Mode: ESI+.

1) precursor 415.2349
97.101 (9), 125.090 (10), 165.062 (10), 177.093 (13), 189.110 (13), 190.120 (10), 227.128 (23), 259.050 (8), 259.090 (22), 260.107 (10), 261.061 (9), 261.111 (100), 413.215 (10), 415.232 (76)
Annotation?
No annotation. It comes off at 4.3 min.

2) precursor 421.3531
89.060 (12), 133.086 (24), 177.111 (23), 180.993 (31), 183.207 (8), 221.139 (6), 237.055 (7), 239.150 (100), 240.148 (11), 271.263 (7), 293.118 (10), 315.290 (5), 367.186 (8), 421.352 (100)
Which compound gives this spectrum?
Ion C23H49O6+, likely [M+H]+ of C23H48O6; structure open. Confidence 0.94. It comes off at 6.7 min.
Candidates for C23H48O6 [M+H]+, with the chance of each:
- 2-[2-[2-[2-(2-tridecoxyethoxy)ethoxy]ethoxy]ethoxy]ethanol, CCCCCCCCCCCCCOCCOCCOCCOCCOCCO, p=0.16
- CC(C)CCCCCCCCCCOCCOCCOCCOCCOCCO, p=0.04
- not listed, p=0.80
Annotated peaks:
- 239.150 C10H23O6+
- 271.263 C17H35O2+
- 315.290 C19H39O3+
- 421.352 C23H49O6+ (precursor)

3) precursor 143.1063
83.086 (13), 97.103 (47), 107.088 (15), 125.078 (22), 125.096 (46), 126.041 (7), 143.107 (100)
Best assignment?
Ion C8H15O2+, likely [M+H]+ of C8H14O2; structure open. Class: Lactones. Confidence 0.96. It comes off at 3.4 min.
Candidates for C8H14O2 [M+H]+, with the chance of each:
- CCCC1CCCC(=O)O1, p=0.28
- gamma-Octanolactone, CCCCC1CCC(=O)O1, p=0.12
- not listed, p=0.60
Annotated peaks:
- 83.086 C6H11+ (C2H4O2 lost)
- 97.103 C7H13+ (CH2O2 lost)
- 125.096 C8H13O+ (H2O lost)
- 143.107 C8H15O2+ (precursor)

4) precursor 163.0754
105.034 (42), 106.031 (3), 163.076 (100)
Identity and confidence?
Composition C10H11O2+; not identified further. Confidence 1.00. It comes off at 7.2 min.
Candidates, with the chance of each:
- Allyl benzoate, C=CCOC(=O)c1ccccc1 as [M+H]+, p=0.38
- Benzoylacetone, CC(=O)CC(=O)c1ccccc1 as [M+H]+, p=0.11
- 3-hydroxypropyl benzoate, O=C(OCCCO)c1ccccc1 as [M+H-H2O]+, p=0.06
- not listed, p=0.45
Annotated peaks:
- 105.034 C7H5O+ (C3H6O lost)
- 163.076 C10H11O2+ (precursor)

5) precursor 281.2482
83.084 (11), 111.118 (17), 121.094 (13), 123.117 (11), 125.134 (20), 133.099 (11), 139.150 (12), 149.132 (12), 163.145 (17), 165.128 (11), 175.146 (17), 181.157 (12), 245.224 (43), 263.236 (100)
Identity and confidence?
Composition C18H33O2+; not identified further. Confidence 0.97. It comes off at 6.2 min.
Annotated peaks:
- 83.084 C6H11+
- 111.118 C8H15+
- 123.117 C9H15+
- 125.134 C9H17+
- 139.150 C10H19+
- 149.132 C11H17+
- 165.128 C11H17O+
- 263.236 C18H31O+ (H2O lost)

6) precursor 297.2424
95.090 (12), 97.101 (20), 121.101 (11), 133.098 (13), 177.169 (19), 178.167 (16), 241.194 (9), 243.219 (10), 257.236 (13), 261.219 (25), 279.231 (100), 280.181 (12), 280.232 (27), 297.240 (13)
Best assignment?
Composition C18H33O3+; not identified further. Confidence 0.94. It comes off at 4.9 min.
Annotated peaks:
- 97.101 C7H13+
- 121.101 C9H13+
- 261.219 C18H29O+ (2 H2O lost)
- 279.231 C18H31O2+ (H2O lost)
- 297.240 C18H33O3+ (precursor)

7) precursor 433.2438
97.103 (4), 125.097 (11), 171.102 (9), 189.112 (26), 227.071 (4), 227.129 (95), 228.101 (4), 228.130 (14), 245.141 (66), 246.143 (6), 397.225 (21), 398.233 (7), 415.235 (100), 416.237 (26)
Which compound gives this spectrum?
Ion formula probably C21H37O9+. It comes off at 4.3 min.
Annotated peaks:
- 125.097 C8H13O+
- 171.102 C9H15O3+
- 189.112 C9H17O4+
- 227.129 C12H19O4+
- 245.141 C12H21O5+
- 397.225 C21H33O7+ (2 H2O lost)
- 415.235 C21H35O8+ (H2O lost)

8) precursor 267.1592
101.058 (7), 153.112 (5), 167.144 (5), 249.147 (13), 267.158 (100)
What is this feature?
Composition C15H23O4+; not identified further. Confidence 0.93. It comes off at 7.5 min.
Annotated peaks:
- 101.058 C5H9O2+
- 167.144 C11H19O+
- 249.147 C15H21O3+ (H2O lost)
- 267.158 C15H23O4+ (precursor)

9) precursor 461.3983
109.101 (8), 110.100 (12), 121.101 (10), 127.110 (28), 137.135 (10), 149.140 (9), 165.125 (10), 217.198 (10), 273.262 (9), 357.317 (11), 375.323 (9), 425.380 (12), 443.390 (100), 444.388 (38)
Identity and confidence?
Composition C30H53O3+; not identified further. Confidence 0.98. It comes off at 8.5 min.
Candidates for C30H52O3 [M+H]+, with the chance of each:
- Protopanaxadiol, CC(C)=CCCC(C)(O)C1CCC2(C)C1C(O)CC1C3(C)CCC(O)C(C)(C)C3CCC12C, p=0.24
- Panaxadiol, CC1(C)CCCC(C)(C2CCC3(C)C2C(O)CC2C4(C)CCC(O)C(C)(C)C4CCC23C)O1, p=0.11
- not listed, p=0.65
Annotated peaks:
- 109.101 C8H13+
- 121.101 C9H13+
- 127.110 C8H15O+
- 357.317 C25H41O+
- 375.323 C25H43O2+ (C5H10O lost)
- 425.380 C30H49O+ (2 H2O lost)
- 443.390 C30H51O2+ (H2O lost)

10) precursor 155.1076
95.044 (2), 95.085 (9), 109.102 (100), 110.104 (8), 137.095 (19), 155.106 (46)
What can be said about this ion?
Ion C9H15O2+, likely [M+H]+ of C9H14O2; structure open. Confidence 0.98. It comes off at 4.3 min.
Candidates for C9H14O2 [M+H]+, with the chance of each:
- 2-nonen-4-olide, CCCCCC1C=CC(=O)O1, p=0.43
- 2-butan-2-yl-2,3-dihydropyran-6-one, CCC(C)C1CC=CC(=O)O1, p=0.05
- 2-butyl-3-methyl-2H-furan-5-one, CCCCC1OC(=O)C=C1C, p=0.03
- not listed, p=0.49
Annotated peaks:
- 95.085 C7H11+ (C2H4O2 lost)
- 109.102 C8H13+ (CH2O2 lost)
- 137.095 C9H13O+ (H2O lost)
- 155.106 C9H15O2+ (precursor)

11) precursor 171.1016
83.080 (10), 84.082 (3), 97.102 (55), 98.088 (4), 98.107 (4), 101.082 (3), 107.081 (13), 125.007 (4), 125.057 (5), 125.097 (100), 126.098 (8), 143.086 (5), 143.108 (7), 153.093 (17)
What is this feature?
Composition C9H15O3+; not identified further. Confidence 0.98. It comes off at 3.1 min.
Candidates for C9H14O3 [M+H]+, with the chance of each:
- 3-butyl-3-methyloxolane-2,5-dione, CCCCC1(C)CC(=O)OC1=O, p=0.05
- 3,3,4,4-tetramethyloxane-2,6-dione, CC1(C)CC(=O)OC(=O)C1(C)C, p=0.05
- 3-methyl-3-propyloxane-2,6-dione, CCCC1(C)CCC(=O)OC1=O, p=0.03
- not listed, p=0.87
Annotated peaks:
- 97.102 C7H13+ (C2H2O3 lost)
- 125.097 C8H13O+ (CH2O2 lost)
- 143.108 C8H15O2+ (CO lost)
- 153.093 C9H13O2+ (H2O lost)

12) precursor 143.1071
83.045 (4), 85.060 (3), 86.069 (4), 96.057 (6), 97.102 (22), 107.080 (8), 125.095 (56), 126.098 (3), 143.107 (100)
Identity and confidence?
Ion C8H15O2+, likely [M+H]+ of C8H14O2; structure open. Confidence 0.94. It comes off at 1.3 min.
Candidates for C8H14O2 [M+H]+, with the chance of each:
- CCCC1CCCC(=O)O1, p=0.20
- gamma-Octanolactone, CCCCC1CCC(=O)O1, p=0.12
- not listed, p=0.68
Annotated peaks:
- 97.102 C7H13+ (CH2O2 lost)
- 125.095 C8H13O+ (H2O lost)
- 143.107 C8H15O2+ (precursor)

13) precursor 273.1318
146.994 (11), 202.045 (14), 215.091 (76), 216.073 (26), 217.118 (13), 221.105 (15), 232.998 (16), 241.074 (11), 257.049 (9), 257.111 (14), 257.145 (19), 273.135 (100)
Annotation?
No confident match or formula. It comes off at 1.9 min.

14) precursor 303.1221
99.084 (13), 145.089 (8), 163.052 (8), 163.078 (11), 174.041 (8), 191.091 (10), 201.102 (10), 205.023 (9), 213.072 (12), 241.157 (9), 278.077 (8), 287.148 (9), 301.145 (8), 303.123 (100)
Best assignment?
Unknown. It comes off at 5.0 min.

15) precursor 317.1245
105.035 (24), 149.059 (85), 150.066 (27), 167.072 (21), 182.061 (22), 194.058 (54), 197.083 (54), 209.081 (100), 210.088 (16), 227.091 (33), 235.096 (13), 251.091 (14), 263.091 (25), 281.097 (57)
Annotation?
Composition C14H21O8+; not identified further. May be an in-source fragment. Confidence 0.98. It comes off at 2.2 min.
Annotated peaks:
- 105.035 C7H5O+
- 149.059 C9H9O2+
- 197.083 C10H13O4+
- 209.081 C11H13O4+
- 227.091 C11H15O5+ (C3H6O3 lost)
- 235.096 C13H15O4+ (CH6O4 lost)
- 251.091 C13H15O5+ (CH6O3 lost)
- 263.091 C14H15O5+ (3 H2O lost)

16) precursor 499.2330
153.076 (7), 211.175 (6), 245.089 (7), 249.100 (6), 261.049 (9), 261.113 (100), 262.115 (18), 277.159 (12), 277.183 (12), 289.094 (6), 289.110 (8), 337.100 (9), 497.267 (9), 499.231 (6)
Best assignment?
Ion C26H36NaO8+, likely [2M+Na]+ of C13H18O4; structure open. This ion alone may not settle the call. Confidence 0.91. It comes off at 4.7 min.
Annotated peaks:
- 153.076 C5H13O5+
- 249.100 C10H17O7+
- 261.113 C15H17O4+
- 277.183 C17H25O3+
- 289.094 C12H17O8+
- 289.110 C16H17O5+
- 499.231 C26H36NaO8+ (precursor)

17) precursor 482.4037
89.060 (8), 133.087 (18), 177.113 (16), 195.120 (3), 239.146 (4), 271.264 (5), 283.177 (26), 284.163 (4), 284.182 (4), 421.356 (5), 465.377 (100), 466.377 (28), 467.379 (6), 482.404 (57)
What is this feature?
Composition C25H56NO7+; not identified further. Confidence 0.94. It comes off at 6.9 min.
Annotated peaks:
- 239.146 C10H23O6+
- 283.177 C12H27O7+
- 421.356 C23H49O6+ (C2H7NO lost)
- 465.377 C25H53O7+ (NH3 lost)
- 466.377 C24H52NO7+ (CH4 lost)
- 482.404 C25H56NO7+ (precursor)

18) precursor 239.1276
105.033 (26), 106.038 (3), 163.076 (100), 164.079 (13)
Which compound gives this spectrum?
Ion C13H19O4+, likely [M+H]+ of C13H18O4; structure open. Confidence 1.00. It comes off at 4.0 min.
Candidates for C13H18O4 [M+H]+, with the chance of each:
- 1-(2-hydroxypropoxy)propan-2-yl benzoate, CC(O)COCC(C)OC(=O)c1ccccc1, p=0.30
- 3-(3-hydroxypropoxy)propyl benzoate, O=C(OCCCOCCCO)c1ccccc1, p=0.12
- 2-(2-hydroxypropoxy)propyl benzoate, CC(O)COC(C)COC(=O)c1ccccc1, p=0.06
- 1-(1-hydroxypropan-2-yloxy)propan-2-yl benzoate, CC(CO)OCC(C)OC(=O)c1ccccc1, p=0.06
- 2-(1-hydroxypropan-2-yloxy)propyl benzoate, CC(CO)OC(C)COC(=O)c1ccccc1, p=0.03
- not listed, p=0.43
Annotated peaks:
- 105.033 C7H5O+
- 163.076 C10H11O2+ (C3H8O2 lost)

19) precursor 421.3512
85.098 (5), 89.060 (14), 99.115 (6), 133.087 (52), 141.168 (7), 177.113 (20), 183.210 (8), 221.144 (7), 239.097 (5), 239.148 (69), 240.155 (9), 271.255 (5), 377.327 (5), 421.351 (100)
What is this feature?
Composition C23H49O6+; not identified further. May be an in-source fragment. Confidence 0.99. It comes off at 6.7 min.
Annotated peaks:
- 99.115 C7H15+
- 183.210 C13H27+
- 239.148 C10H23O6+
- 377.327 C21H45O5+ (C2H4O lost)
- 421.351 C23H49O6+ (precursor)

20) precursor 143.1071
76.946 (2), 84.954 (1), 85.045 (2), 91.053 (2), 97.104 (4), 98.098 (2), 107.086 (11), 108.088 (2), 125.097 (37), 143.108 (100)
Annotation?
Ion C8H15O2+, likely [M+H]+ of C8H14O2; structure open. Confidence 0.95. It comes off at 1.4 min.
Candidates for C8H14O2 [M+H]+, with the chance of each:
- CCCC1CCCC(=O)O1, p=0.20
- gamma-Octanolactone, CCCCC1CCC(=O)O1, p=0.12
- not listed, p=0.68
Annotated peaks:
- 91.053 C7H7+ (CH8O2 lost)
- 107.086 C8H11+ (2 H2O lost)
- 125.097 C8H13O+ (H2O lost)
- 143.108 C8H15O2+ (precursor)

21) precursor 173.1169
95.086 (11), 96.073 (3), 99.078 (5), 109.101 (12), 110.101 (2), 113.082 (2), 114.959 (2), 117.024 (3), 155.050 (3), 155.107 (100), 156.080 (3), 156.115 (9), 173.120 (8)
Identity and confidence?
Ion C9H17O3+, likely [M+H]+ of C9H16O3; structure open. Confidence 0.95. It comes off at 3.7 min.
Candidates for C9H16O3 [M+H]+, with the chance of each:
- 4-oxononanoic acid, CCCCCC(=O)CCC(=O)O, p=0.20
- 6-(2-hydroxybutyl)oxan-2-one, CCC(O)CC1CCCC(=O)O1, p=0.06
- not listed, p=0.74
Annotated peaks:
- 95.086 C7H11+ (C2H6O3 lost)
- 109.101 C8H13+ (CH2O2 + H2O lost)
- 155.107 C9H15O2+ (H2O lost)

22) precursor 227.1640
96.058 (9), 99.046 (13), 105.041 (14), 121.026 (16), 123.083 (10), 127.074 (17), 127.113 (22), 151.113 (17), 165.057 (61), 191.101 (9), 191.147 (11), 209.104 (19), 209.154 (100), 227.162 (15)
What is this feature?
Composition C13H23O3+; not identified further. Confidence 0.92. It comes off at 2.8 min.
Annotated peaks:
- 99.046 C5H7O2+
- 127.074 C7H11O2+
- 127.113 C8H15O+
- 151.113 C10H15O+ (C3H8O2 lost)
- 209.154 C13H21O2+ (H2O lost)
- 227.162 C13H23O3+ (precursor)

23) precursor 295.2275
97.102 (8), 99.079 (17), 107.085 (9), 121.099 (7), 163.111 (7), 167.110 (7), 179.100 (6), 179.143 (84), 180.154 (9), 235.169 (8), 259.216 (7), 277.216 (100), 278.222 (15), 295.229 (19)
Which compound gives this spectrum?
Ion C18H31O3+, likely [M+H]+ of C18H30O3; structure open. Confidence 0.84. It comes off at 6.1 min.
Annotated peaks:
- 97.102 C7H13+
- 99.079 C6H11O+
- 107.085 C8H11+
- 163.111 C11H15O+
- 179.143 C12H19O+
- 235.169 C15H23O2+ (C3H8O lost)
- 277.216 C18H29O2+ (H2O lost)
- 295.229 C18H31O3+ (precursor)

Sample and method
Source: Homo sapiens
Mass spectrometer: maXis
Clinical group: deceased
Treatment: decomposition of donor body outdoors
Method: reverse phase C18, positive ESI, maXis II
Extract: 80% methanol
Material: skin swab
Title: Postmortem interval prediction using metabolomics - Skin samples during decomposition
